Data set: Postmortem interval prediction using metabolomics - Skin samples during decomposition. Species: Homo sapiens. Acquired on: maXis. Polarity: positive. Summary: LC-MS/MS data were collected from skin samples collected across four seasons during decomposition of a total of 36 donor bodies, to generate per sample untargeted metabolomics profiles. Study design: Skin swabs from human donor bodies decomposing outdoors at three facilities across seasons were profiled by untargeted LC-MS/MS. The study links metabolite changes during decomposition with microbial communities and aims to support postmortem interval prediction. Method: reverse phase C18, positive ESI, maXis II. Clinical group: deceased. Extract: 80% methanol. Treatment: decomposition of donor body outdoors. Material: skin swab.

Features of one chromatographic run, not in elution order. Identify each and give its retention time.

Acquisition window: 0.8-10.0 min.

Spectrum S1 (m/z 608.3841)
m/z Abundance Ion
89.0612 487 C4H9O2+
133.0869 2131 C6H13O3+
134.0892 200
175.0948 334 C8H15O4+
177.1111 1377 C8H17O4+
178.1185 124
221.1358 180
267.1554 156
283.1649 176
317.0631 113
327.1794 111
485.3010 117
547.3337 128
591.3583 3357 C26H55O14+ (NH3 lost)
592.2964 147
592.3560 1080 C25H54NO14+ (CH4 lost)
593.3511 204
608.3828 10000 precursor
Spectrum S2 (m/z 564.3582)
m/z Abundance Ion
87.0489 126
89.0610 376 C4H9O2+
133.0850 1844 C6H13O3+
134.0913 270
177.1114 975 C8H17O4+
191.0920 127
221.1304 250 C17H17+
283.1760 170
327.1725 149
327.2014 214 C14H31O8+
353.2130 166
459.2805 144
547.2496 429
547.3341 4861 C24H51O13+ (NH3 lost)
548.3277 1261 C23H50NO13+ (CH4 lost)
549.3365 226
562.3210 130
564.3550 10000 precursor
Spectrum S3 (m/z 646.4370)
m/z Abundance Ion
133.0894 444
149.0428 204
171.0886 299
171.1382 10000 C10H19O2+
172.1135 391
172.1393 1045
177.1180 383
307.0994 636
308.0898 273
337.0999 396
365.0958 210
365.1298 587 C11H25O13+
609.2913 312
629.3006 286
629.4100 1538 C30H61O13+ (NH3 lost)
630.3892 342
630.4224 373
646.4333 5527 precursor
Spectrum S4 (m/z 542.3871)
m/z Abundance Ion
133.0864 255
199.1685 10000 C12H23O2+
200.1724 1318
481.3403 232
525.3602 2365 C26H53O10+ (NH3 lost)
526.3613 536
542.3888 3652 precursor
Spectrum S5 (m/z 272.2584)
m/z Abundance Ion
95.0862 223 C7H11+
97.1048 125
109.0929 104
138.1251 96
155.1169 96
195.0865 92
210.2168 89
211.2052 158 C14H27O+ (C2H7NO lost)
219.1176 108
235.1210 117
236.2357 100 C16H30N+ (2 H2O lost)
237.2123 123
251.0704 92
254.2443 406
255.2323 1091 C16H31O2+ (NH3 lost)
256.1890 98
256.2422 298
272.2576 10000 precursor

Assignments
S1 (608.3841): The ion is C26H58NO14+. Retention 2.9 min.
S2 (564.3582): The ion is C24H54NO13+. Retention 2.9 min.
S3 (646.4370): Ion C30H64NO13+, likely [M+NH4]+ of C30H60O13; structure open. Retention 5.0 min.
Ranked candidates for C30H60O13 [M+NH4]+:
- CCCCCCCC(=O)OCCOCCOCCOCCOCCOCCOCCOCCOCCOCCOCCO, p=0.46
- CCCCC(CC)C(=O)OCCOCCOCCOCCOCCOCCOCCOCCOCCOCCOCCO, p=0.11
- not listed, p=0.43
S4 (542.3871): Ion C26H56NO10+, likely [M+NH4]+ of C26H52O10; structure open. Retention 5.6 min.
Ranked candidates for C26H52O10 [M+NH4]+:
- CCCCCCCCCC(=O)OCCOCCOCCOCCOCCOCCOCCOCCO, p=0.46
- not listed, p=0.54
S5 (272.2584): The ion is C16H34NO2+. Retention 6.1 min.
